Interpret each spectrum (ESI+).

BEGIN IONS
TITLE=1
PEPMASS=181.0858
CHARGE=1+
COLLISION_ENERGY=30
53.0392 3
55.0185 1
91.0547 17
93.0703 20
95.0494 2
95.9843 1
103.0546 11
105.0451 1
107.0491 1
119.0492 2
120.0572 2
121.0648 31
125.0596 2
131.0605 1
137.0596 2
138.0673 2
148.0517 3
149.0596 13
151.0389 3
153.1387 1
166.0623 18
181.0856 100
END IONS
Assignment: Composition C10H13O3+; not identified further. (p = 1.00).
Candidates for C10H14O4 [M+H-H2O]+, with the chance of each: 1-(4-hydroxy-3,5-dimethoxyphenyl)ethanol, COc1cc(C(C)O)cc(OC)c1O: 0.18; 4-(2-hydroxyethyl)-2,6-dimethoxyphenol, COc1cc(CCO)cc(OC)c1O: 0.04; other: 0.78
Fragment ions: 181.0856: C10H13O3+ (precursor); 166.0623: C9H10O3+•; 151.0389: C8H7O3+ loss of C2H6; 149.0596: C9H9O2+ loss of CH4O; 137.0596: C8H9O2+ loss of C2H4O; 125.0596: C7H9O2+ loss of C3H4O; 121.0648: C8H9O+ loss of C2H4O2; 119.0492: C8H7O+ loss of C2H6O2; 103.0546: C8H7+ loss of C2H6O3; 95.0494: C6H7O+ loss of C4H6O2; 93.0703: C7H9+ loss of C3H4O3; 91.0547: C7H7+ loss of C3H6O3; 55.0185: C3H3O+; 53.0392: C4H5+

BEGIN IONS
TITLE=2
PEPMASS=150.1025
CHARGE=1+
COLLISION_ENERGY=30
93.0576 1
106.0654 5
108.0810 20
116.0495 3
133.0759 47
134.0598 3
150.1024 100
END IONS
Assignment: Ion C8H12N3+, likely [M+H]+ of C8H11N3; structure open. Likely class: Benzene and substituted derivatives. (p = 0.99).
Candidates for C8H11N3 [M+H]+, with the chance of each: 2-(2-methylphenyl)guanidine, Cc1ccccc1N=C(N)N: 0.21; other: 0.79
Fragment ions: 150.1024: C8H12N3+ (precursor); 133.0759: C8H9N2+ loss of NH3; 108.0810: C7H10N+ loss of CH2N2; 106.0654: C7H8N+ loss of CH4N2

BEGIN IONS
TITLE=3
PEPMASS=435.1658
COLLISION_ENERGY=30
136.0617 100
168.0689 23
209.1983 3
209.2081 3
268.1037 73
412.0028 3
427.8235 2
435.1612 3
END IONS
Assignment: Unknown.

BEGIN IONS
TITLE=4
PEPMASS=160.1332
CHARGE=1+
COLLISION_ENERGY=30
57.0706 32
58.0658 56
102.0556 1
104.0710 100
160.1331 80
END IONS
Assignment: Composition C8H18NO2+; not identified further. Likely class: Carboxylic acids and derivatives. (p = 1.00).
Fragment ions: 160.1331: C8H18NO2+ (precursor); 104.0710: C4H10NO2+ loss of C4H8; 58.0658: C3H8N+; 57.0706: C4H9+

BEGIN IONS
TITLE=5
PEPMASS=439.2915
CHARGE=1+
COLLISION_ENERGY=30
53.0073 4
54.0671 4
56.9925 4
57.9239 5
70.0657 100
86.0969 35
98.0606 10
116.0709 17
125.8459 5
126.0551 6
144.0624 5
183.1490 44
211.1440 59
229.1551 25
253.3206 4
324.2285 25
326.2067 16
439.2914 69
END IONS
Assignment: Ion C22H39N4O5+, likely [M+H]+ of C22H38N4O5; structure open. Likely class: Polypeptides. (p = 0.98).
Candidates for C22H38N4O5 [M+H]+, with the chance of each: CC(C)CC(N)C(=O)N1CCCC1C(=O)N1CCCC1C(=O)NC(CC(C)C)C(=O)O: 0.04; CCC(C)C(NC(=O)C1CCCN1C(=O)C1CCCN1C(=O)C(N)CC(C)C)C(=O)O (in silico): 0.04; CCC(C)C(N)C(=O)N1CCCC1C(=O)N1CCCC1C(=O)NC(C(=O)O)C(C)CC (in silico): 0.03; CCC(C)C(N)C(=O)N1CCCC1C(=O)N1CCCC1C(=O)NC(CC(C)C)C(=O)O (in silico): 0.03; other: 0.86
Fragment ions: 439.2914: C22H39N4O5+ (precursor); 324.2285: C17H30N3O3+; 229.1551: C11H21N2O3+; 211.1440: C11H19N2O2+; 183.1490: C10H19N2O+; 126.0551: C6H8NO2+; 116.0709: C5H10NO2+; 98.0606: C5H8NO+; 86.0969: C5H12N+; 70.0657: C4H8N+

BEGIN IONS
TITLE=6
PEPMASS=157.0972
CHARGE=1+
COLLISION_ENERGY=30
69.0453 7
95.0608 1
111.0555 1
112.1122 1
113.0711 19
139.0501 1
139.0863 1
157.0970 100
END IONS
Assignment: Composition C7H13N2O2+; not identified further. (p = 0.99).
Fragment ions: 157.0970: C7H13N2O2+ (precursor); 113.0711: C5H9N2O+ loss of C2H4O; 69.0453: C3H5N2+ loss of C4H8O2

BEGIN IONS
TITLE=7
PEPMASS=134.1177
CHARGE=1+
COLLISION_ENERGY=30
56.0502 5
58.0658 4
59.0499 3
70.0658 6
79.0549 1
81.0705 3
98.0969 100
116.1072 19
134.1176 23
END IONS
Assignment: Level 2: Diisopropanolamine | C6H15NO2 | [M+H]+ | CC(O)CNCC(C)O. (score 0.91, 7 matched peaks).
Fragment ions: 134.1176: C6H16NO2+ (precursor); 116.1072: C6H14NO+ loss of H2O; 98.0969: C6H12N+ loss of 2 H2O; 81.0705: C6H9+ loss of 2 H2O + NH3; 70.0658: C4H8N+ loss of C2H8O2; 59.0499: C3H7O+ loss of C3H9NO; 58.0658: C3H8N+ loss of C3H8O2; 56.0502: C3H6N+ loss of C3H10O2

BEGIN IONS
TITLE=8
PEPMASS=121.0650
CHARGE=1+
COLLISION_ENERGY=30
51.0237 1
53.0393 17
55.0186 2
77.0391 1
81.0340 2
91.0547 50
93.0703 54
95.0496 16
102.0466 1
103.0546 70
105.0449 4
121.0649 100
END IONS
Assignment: Composition C8H9O+; not identified further. (p = 1.00).
Fragment ions: 121.0649: C8H9O+ (precursor); 103.0546: C8H7+ loss of H2O; 95.0496: C6H7O+ loss of C2H2; 93.0703: C7H9+ loss of CO; 91.0547: C7H7+ loss of CH2O; 53.0393: C4H5+ loss of C4H4O

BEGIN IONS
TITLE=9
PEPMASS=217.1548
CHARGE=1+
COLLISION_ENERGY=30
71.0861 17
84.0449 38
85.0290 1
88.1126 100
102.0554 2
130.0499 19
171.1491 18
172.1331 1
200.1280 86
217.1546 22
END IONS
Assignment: Ion C10H21N2O3+, likely [M+H]+ of C10H20N2O3; structure open. Likely class: Carboxylic acids and derivatives. (p = 1.00).
Candidates for C10H20N2O3 [M+H]+, with the chance of each: 2-amino-5-oxo-5-(pentylamino)pentanoic acid, CCCCCNC(=O)CCC(N)C(=O)O: 0.17; CC(C)CCNC(=O)CCC(N)C(=O)O (in silico): 0.08; 2-amino-5-(2-methylbutylamino)-5-oxopentanoic acid, CCC(C)CNC(=O)CCC(N)C(=O)O (in silico): 0.05; other: 0.70
Fragment ions: 217.1546: C10H21N2O3+ (precursor); 200.1280: C10H18NO3+ loss of NH3; 171.1491: C9H19N2O+ loss of CH2O2; 130.0499: C5H8NO3+ loss of C5H13N; 88.1126: C5H14N+; 84.0449: C4H6NO+; 71.0861: C5H11+

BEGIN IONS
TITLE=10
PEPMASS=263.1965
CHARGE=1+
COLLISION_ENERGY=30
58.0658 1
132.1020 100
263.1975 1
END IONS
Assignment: Composition C12H27N2O4+; not identified further. (p = 1.00).
Fragment ions: 263.1975: C12H27N2O4+ (precursor); 132.1020: C6H14NO2+

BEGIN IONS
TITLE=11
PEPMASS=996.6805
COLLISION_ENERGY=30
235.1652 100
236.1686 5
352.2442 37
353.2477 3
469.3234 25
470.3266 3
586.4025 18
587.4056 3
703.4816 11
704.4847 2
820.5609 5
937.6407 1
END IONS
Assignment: Not annotated.

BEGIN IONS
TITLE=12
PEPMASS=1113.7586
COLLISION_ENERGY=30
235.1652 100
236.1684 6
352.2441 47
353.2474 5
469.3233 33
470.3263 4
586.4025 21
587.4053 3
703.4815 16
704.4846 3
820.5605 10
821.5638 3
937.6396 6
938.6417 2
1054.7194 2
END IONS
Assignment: Unassigned.

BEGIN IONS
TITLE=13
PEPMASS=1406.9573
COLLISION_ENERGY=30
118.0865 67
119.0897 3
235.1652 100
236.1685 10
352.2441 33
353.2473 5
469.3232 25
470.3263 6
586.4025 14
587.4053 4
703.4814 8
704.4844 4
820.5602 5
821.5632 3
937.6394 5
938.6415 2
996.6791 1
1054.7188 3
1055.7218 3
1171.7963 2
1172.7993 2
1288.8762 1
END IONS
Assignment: Unknown.

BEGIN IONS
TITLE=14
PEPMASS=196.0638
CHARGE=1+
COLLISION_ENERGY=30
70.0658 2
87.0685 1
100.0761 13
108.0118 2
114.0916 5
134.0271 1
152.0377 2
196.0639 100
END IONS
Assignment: Level 2: MES | C6H13NO4S | [M+H]+ | O=S(=O)(O)CCN1CCOCC1. Compound class: Organoheterocyclic compounds / Oxazinanes. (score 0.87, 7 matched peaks).
Fragment ions: 196.0639: C6H14NO4S+ (precursor); 152.0377: C4H10NO3S+ loss of C2H4O; 134.0271: C4H8NO2S+ loss of C2H6O2; 114.0916: C6H12NO+ (*CCN1CCOCC1); 108.0118: C2H6NO2S+ loss of C4H8O2; 100.0761: C5H10NO+ methylene-morpholinium; 70.0658: C4H8N+

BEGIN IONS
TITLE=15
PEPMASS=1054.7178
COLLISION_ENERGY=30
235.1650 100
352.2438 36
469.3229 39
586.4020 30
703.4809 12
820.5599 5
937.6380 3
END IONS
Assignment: Unknown.

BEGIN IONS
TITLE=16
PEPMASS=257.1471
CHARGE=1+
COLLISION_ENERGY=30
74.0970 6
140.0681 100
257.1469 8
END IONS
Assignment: Composition C10H22N2NaO4+; not identified further. Likely class: Carboxylic acids and derivatives. (p = 0.96).
Fragment ions: 257.1469: C10H22N2NaO4+ (precursor); 140.0681: C5H11NNaO2+; 74.0970: C4H12N+

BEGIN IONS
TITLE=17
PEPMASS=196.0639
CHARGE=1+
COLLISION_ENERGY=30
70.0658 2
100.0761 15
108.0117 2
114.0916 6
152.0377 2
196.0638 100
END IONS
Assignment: C6H13NO4S, seen as [M+H]+. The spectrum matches MES, O=S(=O)(O)CCN1CCOCC1 (MSI level 2). (Organoheterocyclic compounds > Oxazinanes). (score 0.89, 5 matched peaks).
Fragment ions: 196.0638: C6H14NO4S+ (precursor); 152.0377: C4H10NO3S+ loss of C2H4O; 114.0916: C6H12NO+ (*CCN1CCOCC1); 108.0117: C2H6NO2S+ loss of C4H8O2; 100.0761: C5H10NO+ methylene-morpholinium; 70.0658: C4H8N+

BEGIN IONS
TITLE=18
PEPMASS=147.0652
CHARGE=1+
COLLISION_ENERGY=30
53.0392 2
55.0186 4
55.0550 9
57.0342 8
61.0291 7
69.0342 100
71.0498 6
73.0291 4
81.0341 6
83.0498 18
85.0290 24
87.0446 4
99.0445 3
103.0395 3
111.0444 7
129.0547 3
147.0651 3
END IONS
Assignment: Composition C6H11O4+; not identified further. Likely class: Organooxygen compounds. (p = 1.00).
Candidates, with the chance of each: Arabino-2-deoxyhexose, OCC1OC(O)CC(O)C1O as [M+H-H2O]+: 0.21; Isosorbide, OC1COC2C(O)COC12 as [M+H]+: 0.19; 2-[(1R)-1,2-dihydroxyethyl]oxolane-3,4-diol, OCC(O)C1OCC(O)C1O as [M+H-H2O]+: 0.13; 1,5-anhydro-glucitol, OCC1OCC(O)C(O)C1O as [M+H-H2O]+: 0.10; 2-deoxyglucose, O=CCC(O)C(O)C(O)CO as [M+H-H2O]+: 0.03; other: 0.34
Fragment ions: 147.0651: C6H11O4+ (precursor); 111.0444: C6H7O2+ loss of 2 H2O; 85.0290: C4H5O2+ loss of C2H6O2; 83.0498: C5H7O+ loss of CH2O2 + H2O; 81.0341: C5H5O+ loss of CH6O3; 73.0291: C3H5O2+ loss of C3H6O2; 71.0498: C4H7O+ loss of C2H4O3; 69.0342: C4H5O+ loss of C2H6O3; 61.0291: C2H5O2+ loss of C4H6O2; 57.0342: C3H5O+ loss of C3H6O3; 55.0550: C4H7+ loss of C2H4O4; 55.0186: C3H3O+ loss of C3H8O3

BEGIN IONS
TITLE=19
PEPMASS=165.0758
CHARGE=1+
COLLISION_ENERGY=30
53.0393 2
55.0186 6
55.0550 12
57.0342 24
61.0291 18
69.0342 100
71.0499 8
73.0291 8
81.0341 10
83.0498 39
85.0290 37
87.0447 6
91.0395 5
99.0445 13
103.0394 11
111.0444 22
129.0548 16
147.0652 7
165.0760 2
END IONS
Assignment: Composition C6H13O5+; not identified further. Likely class: Organooxygen compounds. (p = 1.00).
Fragment ions: 165.0760: C6H13O5+ (precursor); 147.0652: C6H11O4+ loss of H2O; 129.0548: C6H9O3+ loss of 2 H2O; 111.0444: C6H7O2+ loss of 3 H2O; 103.0394: C4H7O3+ loss of C2H6O2; 99.0445: C5H7O2+ loss of CH6O3; 91.0395: C3H7O3+ loss of C3H6O2; 87.0447: C4H7O2+ loss of C2H6O3; 85.0290: C4H5O2+ loss of C2H8O3; 83.0498: C5H7O+ loss of CH6O4; 81.0341: C5H5O+ loss of CH8O4; 73.0291: C3H5O2+ loss of C3H8O3; 71.0499: C4H7O+ loss of C2H6O4; 69.0342: C4H5O+ loss of C2H8O4; 61.0291: C2H5O2+; 57.0342: C3H5O+; 55.0550: C4H7+; 55.0186: C3H3O+

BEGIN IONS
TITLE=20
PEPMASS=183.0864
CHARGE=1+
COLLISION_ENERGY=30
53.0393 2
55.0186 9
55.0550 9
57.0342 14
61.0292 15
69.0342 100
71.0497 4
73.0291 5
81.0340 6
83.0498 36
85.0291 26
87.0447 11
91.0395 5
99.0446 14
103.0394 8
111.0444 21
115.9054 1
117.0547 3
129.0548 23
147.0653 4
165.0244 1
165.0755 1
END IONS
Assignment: [M+H]+ of C6H14O6. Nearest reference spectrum Mannitol, OCC(O)C(O)C(O)C(O)CO; the fit is partial, so an isomer is as likely. Compound class: Organic oxygen compounds > Organooxygen compounds. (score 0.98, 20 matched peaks).
Fragment ions: 165.0755: C6H13O5+ loss of H2O; 147.0653: C6H11O4+ loss of 2 H2O; 129.0548: C6H9O3+ loss of 3 H2O; 117.0547: C5H9O3+ loss of CH6O3; 111.0444: C6H7O2+ loss of H8O4; 103.0394: C4H7O3+ loss of C2H8O3; 99.0446: C5H7O2+ loss of CH8O4; 91.0395: C3H7O3+ loss of C3H8O3; 87.0447: C4H7O2+ loss of C2H8O4; 85.0291: C4H5O2+ loss of C2H10O4; 83.0498: C5H7O+; 81.0340: C5H5O+; 73.0291: C3H5O2+; 71.0497: C4H7O+; 69.0342: C4H5O+; 61.0292: C2H5O2+; 57.0342: C3H5O+; 55.0550: C4H7+; 55.0186: C3H3O+; 53.0393: C4H5+

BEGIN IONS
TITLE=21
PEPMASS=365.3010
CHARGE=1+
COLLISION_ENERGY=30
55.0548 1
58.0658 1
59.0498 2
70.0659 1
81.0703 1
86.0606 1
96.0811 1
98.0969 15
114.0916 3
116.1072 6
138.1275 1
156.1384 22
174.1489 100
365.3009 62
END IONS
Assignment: Ion C18H41N2O5+, likely [M+H]+ of C18H40N2O5; structure open. Likely class: Organonitrogen compounds. (p = 0.99).
Candidates for C18H40N2O5 [M+H]+, with the chance of each: CC(O)CN(CC(C)O)CC(C)OC(C)CN(CC(C)O)CC(C)O: 0.42; CC(O)CN(CC(C)O)C(C)COCC(C)N(CC(C)O)CC(C)O (in silico): 0.08; other: 0.50
Fragment ions: 365.3009: C18H41N2O5+ (precursor); 174.1489: C9H20NO2+; 156.1384: C9H18NO+; 116.1072: C6H14NO+; 98.0969: C6H12N+

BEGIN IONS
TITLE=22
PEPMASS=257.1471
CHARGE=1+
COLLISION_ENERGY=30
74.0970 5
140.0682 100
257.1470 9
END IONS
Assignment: Composition C10H22N2NaO4+; not identified further. Likely class: Carboxylic acids and derivatives. (p = 0.96).
Fragment ions: 257.1470: C10H22N2NaO4+ (precursor); 140.0682: C5H11NNaO2+; 74.0970: C4H12N+

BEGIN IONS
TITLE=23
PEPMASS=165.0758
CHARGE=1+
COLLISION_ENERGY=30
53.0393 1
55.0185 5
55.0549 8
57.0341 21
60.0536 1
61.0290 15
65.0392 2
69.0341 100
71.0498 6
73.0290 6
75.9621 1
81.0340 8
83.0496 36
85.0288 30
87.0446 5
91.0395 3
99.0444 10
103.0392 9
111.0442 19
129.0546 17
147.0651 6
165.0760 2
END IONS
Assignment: Composition C6H13O5+; not identified further. Likely class: Organooxygen compounds. (p = 1.00).
Fragment ions: 165.0760: C6H13O5+ (precursor); 147.0651: C6H11O4+ loss of H2O; 129.0546: C6H9O3+ loss of 2 H2O; 111.0442: C6H7O2+ loss of 3 H2O; 103.0392: C4H7O3+ loss of C2H6O2; 99.0444: C5H7O2+ loss of CH6O3; 87.0446: C4H7O2+ loss of C2H6O3; 85.0288: C4H5O2+ loss of C2H8O3; 83.0496: C5H7O+ loss of CH6O4; 81.0340: C5H5O+ loss of CH8O4; 73.0290: C3H5O2+ loss of C3H8O3; 71.0498: C4H7O+ loss of C2H6O4; 69.0341: C4H5O+ loss of C2H8O4; 61.0290: C2H5O2+; 57.0341: C3H5O+; 55.0549: C4H7+; 55.0185: C3H3O+

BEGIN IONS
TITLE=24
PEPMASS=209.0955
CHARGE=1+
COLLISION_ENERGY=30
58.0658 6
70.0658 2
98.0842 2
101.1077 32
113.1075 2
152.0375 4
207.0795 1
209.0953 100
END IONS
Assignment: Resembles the [M+H]+ spectrum of 4-(2-Hydroxyethyl)-1-piperazineethanesulfonic acid (O=S(=O)(O)CCN1CCN(CCO)CC1, m/z 239.1060); the precursor differs by -CH2O. So [M+H]+ of C7H16N2O3S. The scaffold is a hypothesis. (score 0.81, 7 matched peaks).
Fragment ions: 209.0953: C7H17N2O3S+ (precursor); 152.0375: C4H10NO3S+ loss of C3H7N; 113.1075: C6H13N2+ loss of CH4O3S; 101.1077: C5H13N2+; 70.0658: C4H8N+; 58.0658: C3H8N+

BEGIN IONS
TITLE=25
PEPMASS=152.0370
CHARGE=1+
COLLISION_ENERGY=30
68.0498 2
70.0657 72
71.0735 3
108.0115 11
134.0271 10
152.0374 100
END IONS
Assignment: Composition C4H10NO3S+; not identified further. (p = 1.00).
Candidates, with the chance of each: 2-(ethenylamino)ethanesulfonic acid, C=CNCCS(=O)(=O)O as [M+H]+: 0.48; 2-(2-hydroxyethylamino)ethanesulfonic acid, O=S(=O)(O)CCNCCO as [M+H-H2O]+: 0.14; 2-(aziridin-1-yl)ethanesulfonic acid, O=S(=O)(O)CCN1CC1 as [M+H]+: 0.08; other: 0.30
Fragment ions: 152.0374: C4H10NO3S+ (precursor); 134.0271: C4H8NO2S+ loss of H2O; 108.0115: C2H6NO2S+ loss of C2H4O; 70.0657: C4H8N+ loss of H2O3S

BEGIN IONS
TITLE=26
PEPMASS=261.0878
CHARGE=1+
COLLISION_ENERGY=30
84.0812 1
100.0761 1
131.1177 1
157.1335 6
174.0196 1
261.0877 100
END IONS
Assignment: Best structure, with high confidence: 4-(2-Hydroxyethyl)-1-piperazineethanesulfonic acid, O=S(=O)(O)CCN1CCN(CCO)CC1 (C8H18N2O4S, [M+Na]+). Likely class: Diazinanes. (p = 0.96).
Candidates for C8H18N2O4S [M+Na]+, with the chance of each: 4-(2-Hydroxyethyl)-1-piperazineethanesulfonic acid, O=S(=O)(O)CCN1CCN(CCO)CC1: 0.96; other: 0.04
Fragment ions: 261.0877: C8H18N2NaO4S+ (precursor); 174.0196: C4H9NNaO3S+ loss of C4H9NO; 157.1335: C8H17N2O+ (*CCN1CCN(CCO)CC1); 131.1177: C6H15N2O+ (*N1CCN(CCO)CC1); 100.0761: C5H10NO+; 84.0812: C5H10N+

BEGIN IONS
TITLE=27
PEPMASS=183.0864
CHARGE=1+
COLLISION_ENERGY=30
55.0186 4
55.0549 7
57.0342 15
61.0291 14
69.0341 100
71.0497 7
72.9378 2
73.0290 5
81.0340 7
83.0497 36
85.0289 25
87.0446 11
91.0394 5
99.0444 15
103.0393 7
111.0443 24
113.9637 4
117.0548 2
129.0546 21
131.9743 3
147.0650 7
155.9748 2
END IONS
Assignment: Formula C6H14O6, ion [M+H]+. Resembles Mannitol (OCC(O)C(O)C(O)C(O)CO) but not peak for peak; possibly an isomer. Belongs to Organic oxygen compounds / Organooxygen compounds. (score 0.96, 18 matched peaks).
Fragment ions: 147.0650: C6H11O4+ loss of 2 H2O; 129.0546: C6H9O3+ loss of 3 H2O; 117.0548: C5H9O3+ loss of CH6O3; 111.0443: C6H7O2+ loss of H8O4; 103.0393: C4H7O3+ loss of C2H8O3; 99.0444: C5H7O2+ loss of CH8O4; 91.0394: C3H7O3+ loss of C3H8O3; 87.0446: C4H7O2+ loss of C2H8O4; 85.0289: C4H5O2+ loss of C2H10O4; 83.0497: C5H7O+; 81.0340: C5H5O+; 73.0290: C3H5O2+; 71.0497: C4H7O+; 69.0341: C4H5O+; 61.0291: C2H5O2+; 57.0342: C3H5O+; 55.0549: C4H7+; 55.0186: C3H3O+

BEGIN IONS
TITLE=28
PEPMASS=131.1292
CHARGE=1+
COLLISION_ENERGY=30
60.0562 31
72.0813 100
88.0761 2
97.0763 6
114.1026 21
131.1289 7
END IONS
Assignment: Best structure, with high confidence: Agmatine, N=C(N)NCCCCN (C5H14N4, [M+H]+). Likely class: Organonitrogen compounds. (p = 0.95).
Candidates for C5H14N4 [M+H]+, with the chance of each: Agmatine, N=C(N)NCCCCN: 0.95; other: 0.05
Fragment ions: 131.1289: C5H15N4+ (precursor); 114.1026: C5H12N3+ loss of NH3; 72.0813: C4H10N+ (*CCCCN)
